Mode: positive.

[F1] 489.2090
{[71.0861,3]; [81.0702,10] C6H9+; [83.0858,2]; [85.0285,5] C4H5O2+; [93.0699,5] C7H9+; [95.0857,10] C7H11+; [105.0701,2]; [107.0856,2]; [109.1014,12] C8H13+; [119.0855,2]; [121.1010,2]; [123.0414,2]; [123.0803,3]; [123.1169,3]; [197.0061,11] C6H6NaO6+; [313.2734,5]; [315.1934,100] C18H28NaO3+; [444.3513,14]; [445.2184,7] C23H34NaO7+ (loss of CO2); [447.3499,4]; [489.2098,98] C24H34NaO9+ precursor}
Assignment: Likely formula C24H34O9 ([M+Na]+, ion C24H34NaO9+). Retention time: 789 s.

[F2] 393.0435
{[89.0389,3]; [117.0337,3]; [135.0443,10] C8H7O2+; [145.0286,10] C9H5O2+; [147.0443,5] C9H7O2+; [149.0241,4] C8H5O3+; [163.0394,63] C9H7O3+; [185.0214,17] C9H6NaO3+; [231.0117,100] C6H8NaO8+; [247.0429,13]; [393.0429,5] C15H14NaO11+ precursor}
Assignment: Likely formula C15H14O11 ([M+Na]+, ion C15H14NaO11+). Retention time: 935 s.
Structure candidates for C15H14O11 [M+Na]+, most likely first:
2-O-Caffeoylhydroxycitric acid, O=C(O)CC(O)(C(=O)O)C(OC(=O)C=Cc1ccc(O)c(O)c1)C(=O)O, p=0.30
something else, p=0.70

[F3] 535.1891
{[84.0447,100] C4H6NO+; [98.9098,4]; [102.0551,56] C4H8NO2+; [122.0594,6] C7H8NO+; [130.0502,86] C5H8NO3+; [148.0607,100] C5H10NO4+; [150.0553,4] C8H8NO2+; [154.8794,4]; [168.0656,35] C8H10NO3+; [195.0761,7] C9H11N2O3+; [196.0613,18] C9H10NO4+; [214.0714,20] C9H12NO5+; [241.0821,10] C10H13N2O5+; [259.0938,20] C10H15N2O6+; [260.0767,7] C10H14NO7+; [265.7411,4]; [277.1029,82] C10H17N2O7+; [343.1143,10] C14H19N2O8+; [350.2262,4]; [374.8831,4]; [374.9415,5]; [406.1462,33] C15H24N3O10+; [535.1909,24] C20H31N4O13+ precursor}
Assignment: Likely formula C20H30N4O13 ([M+H]+, ion C20H31N4O13+). Class: Carboxylic acids and derivatives. Retention time: 936 s.
Structure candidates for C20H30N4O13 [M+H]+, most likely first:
NC(CCC(=O)NC(CCC(=O)NC(CCC(=O)NC(CCC(=O)O)C(=O)O)C(=O)O)C(=O)O)C(=O)O (in silico), p=0.15
NC(CCC(=O)NC(CCC(=O)NC(CCC(=O)O)C(=O)NC(CCC(=O)O)C(=O)O)C(=O)O)C(=O)O, p=0.14
NC(CCC(=O)NC(CCC(=O)O)C(=O)NC(CCC(=O)NC(CCC(=O)O)C(=O)O)C(=O)O)C(=O)O, p=0.10
something else, p=0.61

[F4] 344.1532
{[76.0219,5] C2H6NS+; [79.0544,4] C6H7+; [81.0700,4] C6H9+; [84.0447,19] C4H6NO+; [86.0061,20] C3H4NS+; [86.9901,5] C3H3OS+; [91.0542,7] C7H7+; [93.0699,6] C7H9+; [95.0856,4] C7H11+; [97.0104,4] C5H5S+; [105.0700,4] C8H9+; [117.0694,4] C9H9+; [119.0854,4] C9H11+; [121.1011,2]; [125.0055,5] C6H5OS+; [131.0856,5] C10H11+; [132.0116,71] C4H6NO2S+; [133.1010,2]; [142.0319,6] C6H8NOS+; [145.1016,8] C11H13+; [163.1111,4] C11H15O+; [186.0220,6] C7H8NO3S+; [188.0379,12] C7H10NO3S+; [190.1224,5] C12H16NO+; [191.1069,100] C12H15O2+; [208.1332,2]; [241.0887,2]; [248.1105,5] C14H18NOS+ (loss of C2H8O4); [266.1210,16] C14H20NO2S+ (loss of C2H6O3); [284.1306,6] C14H22NO3S+ (loss of C2H4O2); [294.1144,7]; [312.1263,68] C15H22NO4S+ (loss of CH4O); [326.1426,4]; [344.1525,74] C16H26NO5S+ precursor}
Assignment: Tentative composition C16H26NO5S+. Retention time: 819 s.

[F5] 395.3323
{[71.0857,4] C5H11+; [81.0701,17] C6H9+; [83.0857,27] C6H11+; [91.0541,4] C7H7+; [93.0701,7] C7H9+; [95.0857,15] C7H11+; [97.0646,6] C6H9O+; [97.1009,5] C7H13+; [105.0700,6] C8H9+; [107.0856,10] C8H11+; [109.0650,2] C7H9O+; [109.1013,9] C8H13+; [119.0853,6] C9H11+; [121.1016,7] C9H13+; [123.0415,2]; [123.0802,7] C8H11O+; [123.1166,6] C9H15+; [125.1324,9] C9H17+; [133.1014,14] C10H13+; [135.1167,7] C10H15+; [145.1016,9] C11H13+; [147.1169,7] C11H15+; [149.1322,5] C11H17+; [159.1167,6] C12H15+; [161.0953,5]; [161.1327,4] C12H17+; [171.1175,4] C13H15+; [173.0958,5] C12H13O+; [173.1321,5] C13H17+; [189.1636,6] C14H21+; [193.0832,2]; [209.0785,2]; [223.0941,6]; [269.1908,2] C19H25O+; [271.2050,2] C19H27O+; [395.3297,100] C28H43O+ precursor}
Assignment: Likely formula C28H42O ([M+H]+, ion C28H43O+). Class: Steroids and steroid derivatives. Retention time: 828 s.
Structure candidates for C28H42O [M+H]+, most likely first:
CC(C)C(C)C=CC(C)C1CCC2C3C=CC4=CC(=O)CCC4(C)C3CCC12C, p=0.22
CC(C)C(C)C=CC(C)C1CCCC23C=CC4=CC(=O)CCC4(C)C2CCC13C, p=0.06
something else, p=0.72

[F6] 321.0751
{[79.0546,7] C6H7+; [81.0702,8] C6H9+; [91.0545,5] C7H7+; [93.0699,5] C7H9+; [95.0857,8] C7H11+; [97.0650,6] C6H9O+; [105.0703,6] C8H9+; [107.0859,11] C8H11+; [109.0651,4] C7H9O+; [109.1014,9] C8H13+; [112.0216,34] C5H6NS+; [116.0166,30] C4H6NOS+; [119.0858,6] C9H11+; [121.1013,7] C9H13+; [123.0806,5] C8H11O+; [123.1169,5] C9H15+; [128.0343,7] C5H6NO3+; [133.1017,4] C10H13+; [137.0965,4] C9H13O+; [140.0166,50] C6H6NOS+; [145.1010,5] C11H13+; [149.0964,6] C10H13O+; [149.1331,4] C11H17+; [158.0277,15] C6H8NO2S+; [162.0221,5] C5H8NO3S+; [169.0439,7] C7H9N2OS+; [186.0224,67] C7H8NO3S+; [197.0383,12] C8H9N2O2S+; [214.0173,18] C8H8NO4S+; [215.0488,15] C8H11N2O3S+; [243.0437,100] C9H11N2O4S+ (loss of C2H6O3); [271.0381,13] C10H11N2O5S+ (loss of CH6O2); [275.0699,28] C10H15N2O5S+ (loss of CH2O2); [275.2007,14]; [289.0487,11] C10H13N2O6S+ (loss of CH4O); [303.0641,25] C11H15N2O6S+ (loss of H2O)}
Assignment: Likely formula C11H16N2O7S ([M+H]+, ion C11H17N2O7S+). Class: Carboxylic acids and derivatives. Retention time: 815 s.

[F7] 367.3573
{[71.0859,66] C5H11+; [79.0544,25] C6H7+; [81.0702,93] C6H9+; [83.0858,88] C6H11+; [85.1016,58] C6H13+; [93.0701,51] C7H9+; [95.0857,100] C7H11+; [97.0649,44] C6H9O+; [97.1013,81] C7H13+; [107.0857,59] C8H11+; [109.1012,92] C8H13+; [111.0806,13] C7H11O+; [111.1170,14] C8H15+; [121.1013,48] C9H13+; [123.0418,75]; [123.0806,41] C8H11O+; [123.1169,45] C9H15+; [125.0211,13]; [125.0963,25] C8H13O+; [135.1170,57] C10H15+; [137.0579,14]; [139.1122,24] C9H15O+; [149.1328,36] C11H17+; [153.1276,24] C10H17O+; [163.1486,24] C12H19+; [179.0678,14]; [195.0999,11]; [209.0789,32]; [223.0944,15]; [237.1096,34]; [265.1414,14]; [279.1554,23]; [293.1351,11]; [307.1506,14]; [309.1316,13]; [331.3365,34] C24H43+ (loss of 2 H2O)}
Assignment: Composition C24H47O2+; not identified further. Retention time: 825 s.

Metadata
Organism listed for the study: Solanum lycopersicum
MS platform: Q Exactive
Method: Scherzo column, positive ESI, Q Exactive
Extract: methanol-water (1:1)
Data set: Tomato Endophyte Positive Mode
